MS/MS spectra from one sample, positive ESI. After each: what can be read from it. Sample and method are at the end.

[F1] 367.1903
293.151:100[C20H21O2+ loss of C3H6O2] 263.139:63 235.144:37 265.156:32[C19H21O+ loss of C4H6O3] 251.140:31[C18H19O+ loss of C5H8O3] 264.143:24 367.187:23[precursor] 294.156:16 275.145:15[C20H19O+ loss of C3H8O3] 223.143:13 131.085:12[C10H11+] 311.164:11[C20H23O3+ loss of C3H4O] 233.133:10[C18H17+ loss of C5H10O4] 247.149:9[C19H19+ loss of C4H8O4] 249.125:8[C18H17O+ loss of C5H10O3] 211.109:8 245.130:7[C19H17+ loss of C4H10O4] 248.115:7 195.119:7[C15H15+ loss of C8H12O4] 281.155:6[C19H21O2+ loss of C4H6O2] 239.143:5[C17H19O+ loss of C6H8O3] 89.060:5
Assignment: Ion formula C23H27O4+; adduct and structure open. RT = 456 s

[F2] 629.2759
311.163:100[C20H23O3+] 283.169:67[C19H23O2+] 293.152:63[C20H21O2+] 265.158:57[C19H21O+] 312.167:22 294.156:14 225.128:14[C16H17O+] 284.172:13 266.164:12 223.112:10[C16H15O+] 255.173:10[C18H23O+] 251.142:10[C18H19O+] 275.142:9[C20H19O+] 329.173:8 185.095:8[C13H13O+] 237.164:6[C18H21+] 209.097:5[C15H13O+] 224.117:5 223.149:5 247.148:5[C19H19+] 137.059:5[C8H9O2+] 211.110:5[C15H15O+]
Assignment: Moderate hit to Resiniferatoxin, C=C(C)C12CC(C)C34OC(Cc5ccccc5)(OC1C3C=C(COC(=O)Cc1ccc(O)c(OC)c1)CC1(O)C(=O)C(C)=CC14)O2; C37H40O9 as [M+H]+. The formula is firmer than the structure. Compound class: Prenol lipids. RT = 458 s

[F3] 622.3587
297.184:100[C20H25O2+] 315.196:44[C20H27O3+] 269.189:40[C19H25O+] 83.051:38 279.173:37[C20H23O+] 587.322:29[C33H47O9+ loss of H2O + NH3] 298.188:21 397.238:19 251.177:17[C19H23+] 545.311:15[C31H45O8+ loss of C2H7NO2] 329.209:15[C21H29O3+] 357.205:15[C22H29O4+] 588.332:15 109.101:14[C8H13+] 463.269:14[C26H39O7+ loss of C7H13NO3] 385.235:14[C24H33O4+] 403.247:13[C24H35O5+] 560.234:12 213.126:12[C15H17O+] 255.136:10[C17H19O2+] 161.095:9[C11H13O+] 107.051:9
Assignment: C33H52NO10+; most likely C33H48O10 as [M+NH4]+. No structure assigned. RT = 458 s

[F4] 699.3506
581.276:100[C33H41O9+ loss of C4H10N2O2] 121.066:100[C8H9O+] 295.170:69[C20H23O2+] 313.176:55 267.173:43[C19H23O+] 285.187:31[C19H25O2+] 373.205:24[C15H33O10+] 582.277:19 331.190:17[C20H27O4+] 229.161:16 277.160:16[C20H21O+] 355.200:12[C21H27N2O3+] 314.180:12 243.134:12[C11H19N2O4+] 149.101:12 229.117:11[C10H17N2O4+] 100.110:9[C6H14N+] 239.136:8 356.200:8[C25H26NO+] 179.083:8 374.209:8 209.136:8[C9H21O5+]
Assignment: Ion formula C37H51N2O11+; adduct and structure open. This ion alone may not settle the call. RT = 458 s

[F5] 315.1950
315.194:100[precursor] 297.184:91[C20H25O2+ loss of H2O] 159.080:38[C11H11O+ loss of C9H16O2] 173.095:35[C12H13O+ loss of C8H14O2] 269.189:32[C19H25O+ loss of CH2O2] 161.096:24[C11H13O+ loss of C9H14O2] 213.127:23[C15H17O+ loss of C5H10O2] 298.187:22 219.137:22[C14H19O2+ loss of C6H8O] 137.095:20[C9H13O+ loss of C11H14O2] 201.127:19[C14H17O+ loss of C6H10O2] 109.102:19[C8H13+] 159.117:18[C12H15+ loss of C8H12O3] 255.137:18[C17H19O2+ loss of C3H8O] 279.174:17[C20H23O+ loss of 2 H2O] 123.044:16[C7H7O2+ loss of C13H20O] 241.122:16[C16H17O2+ loss of C4H10O] 227.142:16[C16H19O+ loss of C4H8O2] 201.090:16[C13H13O2+ loss of C7H14O] 177.090:16[C11H13O2+ loss of C9H14O] 145.101:16[C11H13+ loss of C9H14O3] 237.125:15[C17H17O+ loss of C3H10O2]
Assignment: Ion formula C20H27O3+; adduct and structure open. Possibly an in-source product of F3. RT = 461 s

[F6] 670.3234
279.173:100[C20H23O+] 124.040:89[C6H6NO2+] 297.185:62[C20H25O2+] 670.322:47[precursor] 251.179:32[C19H23+] 280.176:22 269.189:21[C19H25O+] 420.216:19[C26H30NO4+] 427.249:18 402.206:17[C26H28NO3+] 550.279:17[C32H40NO7+ loss of C4H8O4] 339.195:11[C22H27O3+] 261.163:11[C20H21+] 367.225:11[C24H31O3+] 223.150:11[C17H19+] 298.185:10 462.227:10[C28H32NO5+] 568.288:9[C32H42NO8+ loss of C4H6O3] 106.029:9[C6H4NO+] 610.300:9[C34H44NO9+ loss of C2H4O2] 410.230:9[C25H32NO4+] 209.132:9[C16H17+]
Assignment: C36H48NO11+; most likely C36H47NO11 as [M+H]+. No structure assigned. RT = 461 s

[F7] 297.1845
297.184:100[precursor] 269.190:21[C19H25O+ loss of CO] 159.082:18[C11H11O+ loss of C9H14O] 173.096:17[C12H13O+ loss of C8H12O] 241.122:17[C16H17O2+ loss of C4H8] 279.171:17[C20H23O+ loss of H2O] 201.090:14[C13H13O2+ loss of C7H12] 237.127:13[C17H17O+ loss of C3H8O] 213.126:12[C15H17O+ loss of C5H8O] 161.094:12[C11H13O+ loss of C9H12O] 255.138:11[C17H19O2+ loss of C3H6] 239.142:10[C17H19O+ loss of C3H6O] 209.131:10[C16H17+ loss of C4H8O2] 227.105:9[C15H15O2+ loss of C5H10] 227.140:9 251.178:8[C19H23+ loss of CH2O2] 199.108:8 185.096:8[C13H13O+ loss of C7H12O] 241.155:7 197.132:7[C15H17+ loss of C5H8O2] 215.106:6[C14H15O2+ loss of C6H10] 229.120:6[C15H17O2+ loss of C5H8]
Assignment: Ion formula C20H25O2+; adduct and structure open. Possibly formed in the source. May be an in-source fragment of F5. RT = 464 s

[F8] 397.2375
397.234:100[precursor] 297.183:85[C20H25O2+ loss of C5H8O2] 301.181:62[C19H25O3+ loss of C6H8O] 269.189:59[C19H25O+ loss of C6H8O3] 83.053:40 255.136:39[C17H19O2+ loss of C8H14O2] 227.142:27[C16H19O+ loss of C9H14O3] 279.171:25[C20H23O+ loss of C5H10O3] 209.131:24[C16H17+ loss of C9H16O4] 185.094:23[C13H13O+] 173.094:23[C12H13O+] 241.160:19[C17H21O+ loss of C8H12O3] 213.130:18 233.120:18 211.112:18[C15H15O+ loss of C10H18O3] 201.128:14[C14H17O+ loss of C11H16O3] 379.226:14[C25H31O3+ loss of H2O] 181.101:14[C14H13+] 295.175:14 187.072:13 199.075:11[C13H11O2+ loss of C12H22O2] 135.114:11
Assignment: Ion formula C25H33O4+; adduct and structure open. RT = 466 s

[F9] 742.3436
742.342:100[precursor] 124.039:84[C6H6NO2+] 295.169:69[C20H23O2+] 277.157:51[C20H21O+] 267.172:34[C19H23O+] 106.030:26[C6H4NO+] 478.221:20[C28H32NO6+] 249.163:18[C19H21+] 468.239:18 418.201:17[C26H28NO4+] 668.308:15[C36H46NO11+ loss of C3H6O2] 313.180:15[C20H25O3+] 548.262:15[C32H38NO7+ loss of C7H14O6] 285.183:14[C19H25O2+] 400.189:13[C26H26NO3+] 597.268:13[C33H41O10+ loss of C6H11NO3] 278.161:13 460.209:13[C28H30NO5+] 296.171:12 337.178:9[C22H25O3+] 479.226:9 355.190:9[C22H27O4+]
Assignment: C39H52NO13+; most likely C39H51NO13 as [M+H]+. No structure assigned. RT = 467 s

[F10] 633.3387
515.261:100 475.232:72 313.178:63 573.247:48 295.170:47[C20H23O2+] 267.172:41 83.050:27[C5H7O+] 161.095:17[C11H13O+] 476.234:15 516.269:14[C32H38NO5+ loss of CH11NO5] 574.249:13 285.185:12[C19H25O2+] 105.035:11[C7H5O+] 314.185:11 373.201:10[C22H29O5+] 355.185:10[C17H27N2O6+] 329.172:10 239.178:10[C18H23+] 213.129:10[C15H17O+] 207.103:9[C12H15O3+] 265.160:8[C19H21O+] 229.156:8
Assignment: Ion formula C33H49N2O10+; adduct and structure open. This ion alone may not settle the call. RT = 470 s

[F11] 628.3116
295.167:100[C20H23O2+] 313.179:96[C20H25O3+] 551.265:87[C32H39O8+ loss of C2H7NO2] 267.175:60[C19H23O+] 552.266:39 285.182:39[C19H25O2+] 277.159:31[C20H21O+] 161.095:28[C11H13O+] 331.188:27[C20H27O4+] 373.199:27[C22H29O5+] 253.161:25[C18H21O+] 355.188:25[C22H27O4+] 225.125:25[C16H17O+] 257.189:24[C18H25O+] 481.334:24[C31H45O4+ loss of C3HNO6] 201.127:23[C14H17O+] 314.180:20[C12H28NO8+] 211.113:19[C15H15O+] 297.180:18 137.095:18[C9H13O+] 239.141:18[C17H19O+] 249.167:17[C12H25O5+]
Assignment: Ion formula C34H46NO10+; adduct and structure open. Likely class: Prenol lipids. RT = 474 s

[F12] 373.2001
313.179:100[C20H25O3+ loss of C2H4O2] 295.168:50[C20H23O2+ loss of C2H6O3] 314.181:18 189.090:16[C12H13O2+ loss of C10H16O3] 373.197:13[precursor] 161.097:10[C11H13O+] 277.160:10[C20H21O+ loss of C2H8O4] 267.175:9[C19H23O+ loss of C3H6O4] 227.145:8[C16H19O+ loss of C6H10O4] 296.172:7 285.183:6[C19H25O2+ loss of C3H4O3] 211.112:6[C15H15O+ loss of C7H14O4] 159.083:6 199.110:6[C14H15O+ loss of C8H14O4] 271.133:6[C17H19O3+ loss of C5H10O2] 225.127:6[C16H17O+ loss of C6H12O4] 253.124:5[C17H17O2+ loss of C5H12O3] 283.171:5[C19H23O2+ loss of C3H6O3] 173.098:5[C12H13O+] 187.113:5[C13H15O+ loss of C9H14O4] 268.175:5 237.126:4
Assignment: Ion formula C22H29O5+; adduct and structure open. RT = 486 s

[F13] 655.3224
297.184:100[C20H25O2+] 587.301:92[C31H43N2O9+ loss of C4H4O] 537.246:66 105.035:62[C7H5O+] 475.230:55 279.173:50[C20H23O+] 313.183:46 295.167:42 124.041:41[C6H6NO2+] 269.187:34 588.304:33 315.189:31[C15H27N2O5+] 106.036:27 177.089:24[C11H13O2+] 135.118:23[C10H15+] 253.157:23[C18H21O+] 415.211:23 331.183:21 215.118:21[C13H15N2O+] 298.190:21 538.257:21 355.191:20
Assignment: Ion formula C35H47N2O10+; adduct and structure open. This ion alone may not settle the call. RT = 488 s

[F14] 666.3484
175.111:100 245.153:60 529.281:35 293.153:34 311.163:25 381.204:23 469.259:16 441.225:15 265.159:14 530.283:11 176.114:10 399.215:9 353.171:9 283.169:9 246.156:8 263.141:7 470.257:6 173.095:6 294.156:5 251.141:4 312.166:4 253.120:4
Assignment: No annotation. RT = 491 s

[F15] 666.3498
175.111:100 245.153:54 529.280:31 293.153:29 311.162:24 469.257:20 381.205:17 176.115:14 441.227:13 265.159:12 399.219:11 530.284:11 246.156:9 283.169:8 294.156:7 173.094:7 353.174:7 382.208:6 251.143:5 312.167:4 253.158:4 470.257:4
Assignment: No annotation. RT = 496 s

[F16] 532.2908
295.168:100[C20H23O2+] 313.178:28[C20H25O3+] 277.158:24[C20H21O+] 267.174:23[C19H23O+] 355.189:22[C22H27O4+ loss of C7H15NO4] 296.172:21 337.179:20[C22H25O3+ loss of C7H17NO5] 237.126:7[C17H17O+] 83.052:6 249.163:6[C19H21+] 314.182:6 327.196:5[C21H27O3+] 395.222:5[C25H31O4+ loss of C4H11NO4] 211.110:5[C15H15O+] 239.104:5[C16H15O2+] 253.120:5[C17H17O2+] 356.192:5 338.180:5 225.124:4[C16H17O+] 415.209:4[C24H31O6+ loss of C5H11NO2] 278.161:4 268.177:4
Assignment: C29H42NO8+; most likely C29H38O8 as [M+NH4]+. No structure assigned. Likely class: Prenol lipids. RT = 498 s

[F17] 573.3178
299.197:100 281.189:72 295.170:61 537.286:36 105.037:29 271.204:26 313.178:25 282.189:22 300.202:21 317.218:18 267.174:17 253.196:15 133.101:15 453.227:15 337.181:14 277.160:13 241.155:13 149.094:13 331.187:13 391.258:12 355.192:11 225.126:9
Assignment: No confident match or formula. RT = 499 s

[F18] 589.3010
293.153:100[C20H21O2+] 263.142:54[C19H19O+] 265.157:38[C19H21O+] 311.161:30[C20H23O3+] 381.207:26 251.142:24[C18H19O+] 294.155:23 353.176:21 235.146:21[C18H19+] 281.153:14[C19H21O2+] 223.148:14[C17H19+] 247.148:12[C19H19+] 221.132:12[C17H17+] 283.167:11[C19H23O2+] 275.143:9[C20H19O+] 173.095:9[C12H13O+] 223.109:7[C16H15O+] 441.220:7 245.130:7[C19H17+] 266.163:6 252.145:6 249.130:6[C11H21O6+]
Assignment: Ion formula C32H45O10+; adduct and structure open. This ion alone may not settle the call. RT = 503 s

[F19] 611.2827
611.283:100[precursor] 551.261:50[C30H40NaO8+ loss of C2H4O2] 281.190:23 552.265:17 124.039:16 263.143:11 293.153:9 299.201:9 173.096:9[C12H13O+] 422.232:8 265.157:8 253.194:7 404.222:6 553.277:6 523.231:6 491.238:6 311.161:5 251.144:4[C18H19O+] 271.202:3 375.156:3[C22H24NaO4+] 551.318:3 281.152:3
Assignment: C32H44NaO10+; most likely C32H44O10 as [M+Na]+. No structure assigned. RT = 504 s

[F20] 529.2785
295.169:100[C20H23O2+] 313.179:29[C20H25O3+] 267.173:27[C19H23O+] 277.157:24[C20H21O+] 355.190:24[C22H27O4+ loss of C8H14O4] 337.179:21[C22H25O3+ loss of C8H16O5] 395.221:8[C25H31O4+ loss of C5H10O4] 249.162:7[C19H21+] 293.153:6[C20H21O2+] 237.126:6[C17H17O+] 225.126:6[C16H17O+] 253.121:5[C17H17O2+] 327.195:5[C21H27O3+] 83.051:4 239.106:4[C16H15O2+] 211.112:4[C15H15O+] 415.209:4 265.157:4 227.106:3 173.095:3 161.059:3 235.111:3
Assignment: Ion formula C30H41O8+; adduct and structure open. Likely class: Prenol lipids. RT = 505 s

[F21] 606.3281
293.152:100[C20H21O2+] 263.142:46[C19H19O+] 265.157:44[C19H21O+] 381.206:32[C24H29O4+] 311.162:31[C20H23O3+] 353.174:24[C22H25O4+] 294.156:21 251.142:20[C18H19O+] 283.167:18[C19H23O2+] 223.147:16[C17H19+] 235.148:15[C18H19+] 441.225:15[C26H33O6+ loss of C6H15NO4] 173.095:12[C12H13O+] 247.145:12[C19H19+] 529.279:11[C30H41O8+ loss of C2H7NO2] 221.131:10[C17H17+] 281.152:9[C19H21O2+] 275.140:9[C20H19O+] 264.145:8 382.206:8 266.161:8 312.165:7
Assignment: C32H48NO10+; most likely C32H44O10 as [M+NH4]+. No structure assigned. RT = 507 s

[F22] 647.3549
293.151:100 265.159:36[C19H21O+] 263.143:33[C19H19O+] 381.202:33 173.095:21[C12H13O+] 294.154:19 311.164:17[C20H23O3+] 441.223:14 251.140:14 247.147:12[C19H19+] 275.148:12[C13H23O6+] 283.172:11 281.156:10 235.153:10[C11H23O5+] 297.181:10 107.052:9 109.066:9[C7H9O+] 529.272:9 529.300:8 353.191:7 249.163:7[C19H21+] 351.201:6[C16H31O8+]
Assignment: Ion formula C34H51N2O10+; adduct and structure open. This ion alone may not settle the call. RT = 509 s

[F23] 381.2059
293.153:100[C20H21O2+ loss of C4H8O2] 263.142:99[C19H19O+ loss of C5H10O3] 265.158:28[C19H21O+ loss of C5H8O3] 235.148:28[C18H19+ loss of C6H10O4] 251.142:24[C18H19O+ loss of C6H10O3] 381.205:22[precursor] 294.157:19 264.146:14 311.163:11[C20H23O3+ loss of C4H6O] 221.130:10[C17H17+ loss of C7H12O4] 223.148:10[C17H19+ loss of C7H10O4] 247.147:9[C19H19+ loss of C5H10O4] 248.118:8 266.162:8 236.152:8 233.131:8[C18H17+ loss of C6H12O4] 275.141:6[C20H19O+ loss of C4H10O3] 281.150:6 245.133:5[C19H17+ loss of C5H12O4] 193.101:5[C15H13+ loss of C9H16O4] 131.086:5[C10H11+] 223.111:5[C16H15O+ loss of C8H14O3]
Assignment: Ion formula C24H29O4+; adduct and structure open. RT = 511 s

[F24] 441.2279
293.152:100[C20H21O2+ loss of C6H12O4] 265.158:52[C19H21O+ loss of C7H12O5] 263.142:51[C19H19O+ loss of C7H14O5] 353.172:31[C22H25O4+ loss of C4H8O2] 311.162:25[C20H23O3+ loss of C6H10O3] 251.142:24[C18H19O+ loss of C8H14O5] 294.156:22 235.148:22[C18H19+] 173.096:18[C12H13O+] 221.132:15[C17H17+] 223.148:15[C17H19+] 441.226:15[precursor] 247.146:14[C19H19+ loss of C7H14O6] 381.205:13[C24H29O4+ loss of C2H4O2] 275.140:13[C20H19O+ loss of C6H14O5] 281.153:13[C19H21O2+ loss of C7H12O4] 266.162:12 264.145:10 283.167:9[C19H23O2+ loss of C7H10O4] 354.178:8 245.131:6[C19H17+ loss of C7H16O6] 219.116:6[C17H15+]
Assignment: Ion formula C26H33O6+; adduct and structure open. RT = 512 s

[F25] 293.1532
293.152:100[precursor] 219.117:66[C17H15+ loss of C3H6O2] 263.141:45[C19H19O+ loss of CH2O] 265.159:32[C19H21O+ loss of CO] 251.140:31[C18H19O+ loss of C2H2O] 275.145:29[C20H19O+ loss of H2O] 221.126:22 248.118:19 220.123:18 249.124:16[C18H17O+ loss of C2H4O] 247.150:15[C19H19+ loss of CH2O2] 235.149:11[C18H19+ loss of C2H2O2] 223.144:10 237.128:10[C17H17O+ loss of C3H4O] 235.111:10[C17H15O+ loss of C3H6O] 248.150:9 205.105:8 217.098:8[C17H13+ loss of C3H8O2] 236.114:8 218.106:7 222.137:7 222.111:6
Assignment: Ion formula C20H21O2+; adduct and structure open. RT = 515 s

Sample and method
MS platform: Maxis II q-TOF
Preparation in this study: Plant extracts analysed on a Maxis II q-TOF with MS2 acquisition; solvent blanks and pooled QC injections interspersed.
Sample: run type: pooled QC
Title: Various plant parts
Repository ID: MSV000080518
